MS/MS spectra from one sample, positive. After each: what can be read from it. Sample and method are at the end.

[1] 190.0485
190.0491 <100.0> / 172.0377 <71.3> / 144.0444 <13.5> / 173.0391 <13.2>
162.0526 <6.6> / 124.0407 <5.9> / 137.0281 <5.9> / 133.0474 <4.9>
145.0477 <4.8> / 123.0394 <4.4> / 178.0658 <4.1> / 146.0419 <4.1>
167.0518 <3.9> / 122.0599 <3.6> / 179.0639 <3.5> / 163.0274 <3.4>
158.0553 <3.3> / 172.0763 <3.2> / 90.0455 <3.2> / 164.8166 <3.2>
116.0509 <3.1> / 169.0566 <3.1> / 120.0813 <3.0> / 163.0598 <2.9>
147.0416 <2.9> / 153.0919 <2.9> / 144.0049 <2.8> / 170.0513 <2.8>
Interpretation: Fragment formulas: 172.0377 C10H6NO2+, 144.0444 C9H6NO+. Ion C10H8NO3+, likely [M+H]+ of C10H7NO3; structure open. Estimated probability 0.91. Retention 3.0 min.

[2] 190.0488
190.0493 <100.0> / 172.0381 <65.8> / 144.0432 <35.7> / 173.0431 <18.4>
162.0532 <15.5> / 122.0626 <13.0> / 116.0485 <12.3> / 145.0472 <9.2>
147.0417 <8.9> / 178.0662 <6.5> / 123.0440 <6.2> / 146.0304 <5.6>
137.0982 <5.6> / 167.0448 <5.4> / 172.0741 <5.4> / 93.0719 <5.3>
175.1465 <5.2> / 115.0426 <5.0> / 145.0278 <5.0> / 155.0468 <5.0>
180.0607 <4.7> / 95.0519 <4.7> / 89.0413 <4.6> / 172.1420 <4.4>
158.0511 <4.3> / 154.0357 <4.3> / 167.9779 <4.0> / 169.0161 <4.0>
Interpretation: Fragments: 172.0381 C10H6NO2+, 144.0432 C9H6NO+, 116.0485 C8H6N+. Ion C10H8NO3+, likely [M+H]+ of C10H7NO3; structure open. Estimated probability 0.94. Retention 3.0 min.

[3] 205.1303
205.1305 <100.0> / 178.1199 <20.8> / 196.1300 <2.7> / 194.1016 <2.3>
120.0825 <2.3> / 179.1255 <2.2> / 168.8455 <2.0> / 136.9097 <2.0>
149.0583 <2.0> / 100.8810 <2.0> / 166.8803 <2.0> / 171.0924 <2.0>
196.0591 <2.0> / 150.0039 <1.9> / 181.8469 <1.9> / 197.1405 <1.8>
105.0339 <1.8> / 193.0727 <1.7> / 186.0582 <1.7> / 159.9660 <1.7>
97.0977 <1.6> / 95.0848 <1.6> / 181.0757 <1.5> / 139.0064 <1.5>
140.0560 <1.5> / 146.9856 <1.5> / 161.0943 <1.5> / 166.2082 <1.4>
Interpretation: Ion formula C10H18N2NaO+; adduct and structure open. This ion alone may not settle the call. Estimated probability 0.95. Retention 3.5 min.

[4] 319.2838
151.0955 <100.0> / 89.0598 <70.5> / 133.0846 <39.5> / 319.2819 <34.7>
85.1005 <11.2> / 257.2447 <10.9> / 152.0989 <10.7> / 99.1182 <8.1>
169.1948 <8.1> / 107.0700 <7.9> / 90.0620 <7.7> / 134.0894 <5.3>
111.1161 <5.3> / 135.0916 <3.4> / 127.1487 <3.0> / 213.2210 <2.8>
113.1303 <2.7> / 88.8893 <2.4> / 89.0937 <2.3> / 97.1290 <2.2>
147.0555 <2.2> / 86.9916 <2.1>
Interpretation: Fragment formulas: 169.1948 C12H25+, 151.0955 C6H15O4+, 111.1161 C8H15+, 107.0700 C4H11O3+, 85.1005 C6H13+. Ion formula C18H39O4+; adduct and structure open. Class: Organooxygen compounds. Estimated probability 0.99. Retention 5.8 min.

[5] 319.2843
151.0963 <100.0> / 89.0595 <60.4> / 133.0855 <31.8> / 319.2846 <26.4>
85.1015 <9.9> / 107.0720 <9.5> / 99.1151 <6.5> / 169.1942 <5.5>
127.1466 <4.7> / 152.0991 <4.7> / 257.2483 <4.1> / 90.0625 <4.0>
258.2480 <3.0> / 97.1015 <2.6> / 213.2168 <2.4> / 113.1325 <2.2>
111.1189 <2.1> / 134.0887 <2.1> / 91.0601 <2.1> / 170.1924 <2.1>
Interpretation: Fragment formulas: 169.1942 C12H25+, 151.0963 C6H15O4+, 85.1015 C6H13+. Ion formula C18H39O4+; adduct and structure open. Class: Organooxygen compounds. Estimated probability 0.99. Retention 5.8 min.

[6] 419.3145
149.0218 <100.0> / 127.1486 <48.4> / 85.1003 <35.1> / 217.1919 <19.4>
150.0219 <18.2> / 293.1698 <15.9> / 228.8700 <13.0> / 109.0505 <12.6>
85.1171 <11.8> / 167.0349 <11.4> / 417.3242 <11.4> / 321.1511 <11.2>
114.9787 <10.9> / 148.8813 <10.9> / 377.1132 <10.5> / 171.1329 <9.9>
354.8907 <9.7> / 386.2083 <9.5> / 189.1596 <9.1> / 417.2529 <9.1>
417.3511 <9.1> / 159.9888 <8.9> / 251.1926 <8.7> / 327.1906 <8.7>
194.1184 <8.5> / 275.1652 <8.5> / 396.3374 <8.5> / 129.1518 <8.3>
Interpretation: Fragments: 275.1652 C17H23O3+, 149.0218 C8H5O3+, 127.1486 C9H19+, 85.1003 C6H13+. Ion formula C26H43O4+; adduct and structure open. Class: Benzene and substituted derivatives. Estimated probability 0.99. Retention 8.9 min.
Structure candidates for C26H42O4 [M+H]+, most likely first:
- 0.10 Diisononyl phthalate, CC(C)CCCCCCOC(=O)c1ccccc1C(=O)OCCCCCCC(C)C
- 0.04 bis(4,5-dimethylheptyl) benzene-1,2-dicarboxylate, CCC(C)C(C)CCCOC(=O)c1ccccc1C(=O)OCCCC(C)C(C)CC
- 0.86 other

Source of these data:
Organism: Homo sapiens
MS platform: maXis
Method: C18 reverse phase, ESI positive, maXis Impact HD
Clinical group: healthy
Material: skin swab, thumb
Extract: ethanol-water (1:1)
Title: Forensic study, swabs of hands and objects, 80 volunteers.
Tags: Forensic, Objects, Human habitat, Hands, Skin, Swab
